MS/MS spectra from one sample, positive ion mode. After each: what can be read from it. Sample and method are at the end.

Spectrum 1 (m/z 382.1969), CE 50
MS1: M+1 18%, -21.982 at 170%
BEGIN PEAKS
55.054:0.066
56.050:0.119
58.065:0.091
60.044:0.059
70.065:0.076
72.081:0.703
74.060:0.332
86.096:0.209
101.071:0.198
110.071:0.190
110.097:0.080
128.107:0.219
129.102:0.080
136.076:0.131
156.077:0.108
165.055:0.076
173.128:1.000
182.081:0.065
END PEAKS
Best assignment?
Likely formula C18H27N3O6 ([M+H]+, ion C18H28N3O6+). (p = 0.99). Observed at 7.8 min.
Ranked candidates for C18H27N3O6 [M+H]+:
  Thr-Val-Tyr, CC(C)C(NC(=O)C(N)C(C)O)C(=O)NC(Cc1ccc(O)cc1)C(=O)O 50%
  Val-Thr-Tyr, CC(C)C(N)C(=O)NC(C(=O)NC(Cc1ccc(O)cc1)C(=O)O)C(C)O 4%
  something else 46%

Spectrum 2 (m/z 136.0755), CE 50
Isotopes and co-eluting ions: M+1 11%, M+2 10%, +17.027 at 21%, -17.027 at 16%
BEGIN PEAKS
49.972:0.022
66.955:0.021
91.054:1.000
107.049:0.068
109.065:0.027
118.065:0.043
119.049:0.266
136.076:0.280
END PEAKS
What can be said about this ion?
Assigned ions: 119.049 C8H7O+, 107.049 C7H7O+, 91.054 C7H7+. The ion is C8H10NO+. Possibly formed in the source. (p = 1.00). Observed at 7.8 min.

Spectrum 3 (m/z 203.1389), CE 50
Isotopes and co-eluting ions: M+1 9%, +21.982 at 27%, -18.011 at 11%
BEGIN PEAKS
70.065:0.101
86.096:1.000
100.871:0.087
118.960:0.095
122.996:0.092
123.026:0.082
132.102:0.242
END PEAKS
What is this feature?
The ion is C9H19N2O3+. Likely class: Carboxylic acids and derivatives. (p = 1.00). Observed at 7.8 min.
Ranked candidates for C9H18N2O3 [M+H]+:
  Ala-Ile, CCC(C)C(NC(=O)C(C)N)C(=O)O 12%
  Ala-Leu, CC(C)CC(NC(=O)C(C)N)C(=O)O 6%
  something else 82%

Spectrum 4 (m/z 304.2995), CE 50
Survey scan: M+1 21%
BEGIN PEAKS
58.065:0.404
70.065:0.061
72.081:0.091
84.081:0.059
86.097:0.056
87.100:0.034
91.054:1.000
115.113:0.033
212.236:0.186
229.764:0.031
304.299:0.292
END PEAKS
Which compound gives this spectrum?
The ion is C21H38N+. Likely class: Benzene and substituted derivatives. (p = 1.00). Observed at 7.9 min.

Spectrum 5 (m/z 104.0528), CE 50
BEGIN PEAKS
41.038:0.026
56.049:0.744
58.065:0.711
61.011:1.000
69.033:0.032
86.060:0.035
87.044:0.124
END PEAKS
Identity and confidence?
The ion is C4H10NS+. Possibly formed in the source. (p = 1.00). Observed at 7.8 min.

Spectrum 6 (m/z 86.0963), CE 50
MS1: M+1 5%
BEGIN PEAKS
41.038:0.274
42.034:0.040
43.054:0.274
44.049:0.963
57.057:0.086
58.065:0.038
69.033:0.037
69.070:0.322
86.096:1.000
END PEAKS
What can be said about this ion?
Fragment formulas: 69.070 C5H9+, 44.049 C2H6N+, 43.054 C3H7+, 41.038 C3H5+. The ion is C5H12N+. Possibly formed in the source. (p = 1.00). Observed at 7.9 min.

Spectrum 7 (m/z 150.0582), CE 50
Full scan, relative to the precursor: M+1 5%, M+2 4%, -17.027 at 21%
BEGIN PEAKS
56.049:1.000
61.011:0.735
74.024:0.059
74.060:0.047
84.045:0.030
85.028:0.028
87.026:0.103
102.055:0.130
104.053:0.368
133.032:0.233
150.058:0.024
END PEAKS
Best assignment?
Methionine, C5H11NO2S, [M+H]+, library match (level 2). SMILES CSCCC(N)C(=O)O Stereochemistry is not determined. Class: Organic acids and derivatives / Carboxylic acids and derivatives. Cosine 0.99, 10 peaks. Observed at 7.9 min.

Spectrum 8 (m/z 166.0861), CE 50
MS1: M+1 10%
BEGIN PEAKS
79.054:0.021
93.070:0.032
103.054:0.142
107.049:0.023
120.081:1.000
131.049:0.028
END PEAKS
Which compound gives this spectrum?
[M+H]+ of Phenylalanine (C9H11NO2); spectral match. NC(Cc1ccccc1)C(=O)O. Observed at 7.9 min.

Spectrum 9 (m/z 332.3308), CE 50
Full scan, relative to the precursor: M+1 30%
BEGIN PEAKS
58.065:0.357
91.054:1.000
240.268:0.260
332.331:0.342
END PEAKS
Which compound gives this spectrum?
Peaks explained: 240.268 C16H34N+, 91.054 C7H7+, 58.065 C3H8N+. Benzyl-dimethyl-tetradecylammonium, CCCCCCCCCCCCCC[N+](C)(C)Cc1ccccc1 or a close isomer (C23H42N, [M]+). Likely class: Benzene and substituted derivatives. (p = 0.97). Observed at 7.9 min.
Ranked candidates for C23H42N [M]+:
  Benzyl-dimethyl-tetradecylammonium, CCCCCCCCCCCCCC[N+](C)(C)Cc1ccccc1 97%
  something else 3%

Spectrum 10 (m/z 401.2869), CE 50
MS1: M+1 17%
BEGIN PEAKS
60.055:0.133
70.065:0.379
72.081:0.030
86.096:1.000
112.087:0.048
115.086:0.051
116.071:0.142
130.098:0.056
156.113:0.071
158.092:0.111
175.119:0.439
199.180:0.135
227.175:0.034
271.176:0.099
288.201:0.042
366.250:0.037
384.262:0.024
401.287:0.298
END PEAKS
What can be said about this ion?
isoleucylleucylarginine, CCC(C)C(N)C(=O)NC(CC(C)C)C(=O)NC(CCCN=C(N)N)C(=O)O or a close isomer (C18H36N6O4, [M+H]+). Likely class: Polypeptides. (p = 0.98). Observed at 7.9 min.
Ranked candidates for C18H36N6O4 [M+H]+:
  leucylleucylarginine, CC(C)CC(N)C(=O)NC(CC(C)C)C(=O)NC(CCCN=C(N)N)C(=O)O 30%
  isoleucylleucylarginine, CCC(C)C(N)C(=O)NC(CC(C)C)C(=O)NC(CCCN=C(N)N)C(=O)O 4%
  leucylisoleucylarginine, CCC(C)C(NC(=O)C(N)CC(C)C)C(=O)NC(CCCN=C(N)N)C(=O)O 3%
  something else 63%

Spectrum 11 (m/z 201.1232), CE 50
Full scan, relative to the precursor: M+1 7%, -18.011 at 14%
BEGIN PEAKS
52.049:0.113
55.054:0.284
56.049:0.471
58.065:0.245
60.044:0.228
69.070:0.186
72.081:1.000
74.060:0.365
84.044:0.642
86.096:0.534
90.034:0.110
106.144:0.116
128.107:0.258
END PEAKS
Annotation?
The ion is C9H17N2O3+. (p = 1.00). Observed at 7.8 min.

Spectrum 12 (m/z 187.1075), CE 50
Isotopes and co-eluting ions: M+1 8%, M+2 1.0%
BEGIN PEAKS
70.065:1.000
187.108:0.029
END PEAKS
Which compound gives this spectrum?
Likely formula C8H14N2O3 ([M+H]+, ion C8H15N2O3+). Likely class: Carboxylic acids and derivatives. (p = 0.99). Observed at 7.9 min.
Ranked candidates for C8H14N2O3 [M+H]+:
  Alanyl-proline, CC(N)C(=O)N1CCCC1C(=O)O 37%
  something else 63%

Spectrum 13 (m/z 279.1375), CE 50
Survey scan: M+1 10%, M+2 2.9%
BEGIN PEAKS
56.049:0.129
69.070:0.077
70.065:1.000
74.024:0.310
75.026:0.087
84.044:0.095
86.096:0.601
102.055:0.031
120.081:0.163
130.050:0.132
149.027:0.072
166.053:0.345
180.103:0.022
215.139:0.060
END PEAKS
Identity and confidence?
Likely formula C11H22N2O4S ([M+H]+, ion C11H23N2O4S+). Likely class: Carboxylic acids and derivatives. (p = 1.00). Observed at 7.9 min.
Ranked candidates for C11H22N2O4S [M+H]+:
  Ile-Met(O), CCC(C)C(N)C(=O)NC(CC[S+](C)[O-])C(=O)O 32%
  CC(C)CC(N)C(=O)NC(CCS(C)=O)C(=O)O 9%
  something else 59%

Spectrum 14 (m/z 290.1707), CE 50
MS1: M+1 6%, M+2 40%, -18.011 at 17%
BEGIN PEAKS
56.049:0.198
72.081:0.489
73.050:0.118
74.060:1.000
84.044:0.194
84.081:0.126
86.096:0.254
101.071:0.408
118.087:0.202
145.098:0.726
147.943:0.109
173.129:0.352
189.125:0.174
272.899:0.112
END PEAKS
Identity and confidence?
Likely formula C12H23N3O5 ([M+H]+, ion C12H24N3O5+). Likely class: Carboxylic acids and derivatives. (p = 0.98). Observed at 7.9 min.
Ranked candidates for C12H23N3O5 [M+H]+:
  Thr-Ala-Val, CC(NC(=O)C(N)C(C)O)C(=O)NC(C(=O)O)C(C)C 45%
  Ala-Thr-Val, CC(N)C(=O)NC(C(=O)NC(C(=O)O)C(C)C)C(C)O 6%
  Thr-Val-Ala, CC(NC(=O)C(NC(=O)C(N)C(C)O)C(C)C)C(=O)O 4%
  something else 45%

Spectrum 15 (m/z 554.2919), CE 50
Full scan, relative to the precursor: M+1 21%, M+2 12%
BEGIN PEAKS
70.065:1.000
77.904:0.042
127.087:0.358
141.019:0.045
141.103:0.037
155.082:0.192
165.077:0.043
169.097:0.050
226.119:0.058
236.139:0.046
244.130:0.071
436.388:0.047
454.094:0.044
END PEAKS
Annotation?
Assigned ions: 236.139 C12H18N3O2+, 169.097 C8H13N2O2+, 155.082 C7H11N2O2+, 141.019 C6H5O4+, 127.087 C6H11N2O+, 70.065 C4H8N+. Likely formula C24H39N7O8 ([M+H]+, ion C24H40N7O8+). Likely class: Polypeptides. (p = 0.93). Observed at 7.9 min.
Ranked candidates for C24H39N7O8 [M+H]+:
  CC(NC(=O)C1CCCN1C(=O)CNC(=O)C(NC(=O)C1CCCN1C(=O)CN)C(C)C)C(=O)NCC(=O)O (in silico) 13%
  something else 87%

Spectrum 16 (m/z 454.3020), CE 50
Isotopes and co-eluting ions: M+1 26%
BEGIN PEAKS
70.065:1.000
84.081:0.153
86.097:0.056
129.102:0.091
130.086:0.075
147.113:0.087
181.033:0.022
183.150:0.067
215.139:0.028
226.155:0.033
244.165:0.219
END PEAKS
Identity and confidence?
The ion is C22H40N5O5+. Likely class: Polypeptides. (p = 1.00). Observed at 7.9 min.

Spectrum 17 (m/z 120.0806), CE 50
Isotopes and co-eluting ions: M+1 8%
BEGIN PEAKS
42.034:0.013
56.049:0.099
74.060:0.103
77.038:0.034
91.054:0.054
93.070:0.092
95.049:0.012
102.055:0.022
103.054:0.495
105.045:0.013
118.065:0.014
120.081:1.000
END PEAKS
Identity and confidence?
Fragment formulas: 103.054 C8H7+, 93.070 C7H9+, 56.049 C3H6N+. The ion is C8H10N+. Possibly formed in the source. (p = 1.00). Observed at 7.9 min.

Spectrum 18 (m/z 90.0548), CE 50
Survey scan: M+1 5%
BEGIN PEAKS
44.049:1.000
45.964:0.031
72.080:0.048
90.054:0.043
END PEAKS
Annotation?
The ion is C3H8NO2+. (p = 1.00). Observed at 7.9 min.
Ranked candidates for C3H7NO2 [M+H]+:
  Alanine, CC(N)C(=O)O 11%
  beta-Alanine, NCCC(=O)O 6%
  Sarcosine, CNCC(=O)O 5%
  something else 78%

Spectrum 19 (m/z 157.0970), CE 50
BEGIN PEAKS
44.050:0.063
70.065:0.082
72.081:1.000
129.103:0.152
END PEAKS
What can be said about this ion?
Fragment formulas: 129.103 C6H13N2O+, 72.081 C4H10N+, 70.065 C4H8N+, 44.050 C2H6N+. Likely formula C7H12N2O2 ([M+H]+, ion C7H13N2O2+). (p = 0.92). Observed at 7.9 min.

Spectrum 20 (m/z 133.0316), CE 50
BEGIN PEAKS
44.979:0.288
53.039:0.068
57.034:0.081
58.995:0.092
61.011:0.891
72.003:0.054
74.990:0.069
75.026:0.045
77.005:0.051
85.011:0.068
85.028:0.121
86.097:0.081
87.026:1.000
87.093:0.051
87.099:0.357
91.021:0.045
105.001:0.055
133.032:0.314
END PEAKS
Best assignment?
Main product ions: 87.026 C4H7S+, 85.028 C4H5O2+, 61.011 C2H5S+, 58.995 C2H3S+, 57.034 C3H5O+, 44.979 CHS+. The ion is C5H9O2S+. Possibly formed in the source. (p = 1.00). Observed at 7.9 min.

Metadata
Source: Escherichia coli
Instrument: Thermo Orbitrap Exploris 240
Material: culture supernatant
Treatment: untreated growth control
Time: 4 h
Strain: clinical isolate
Dataset: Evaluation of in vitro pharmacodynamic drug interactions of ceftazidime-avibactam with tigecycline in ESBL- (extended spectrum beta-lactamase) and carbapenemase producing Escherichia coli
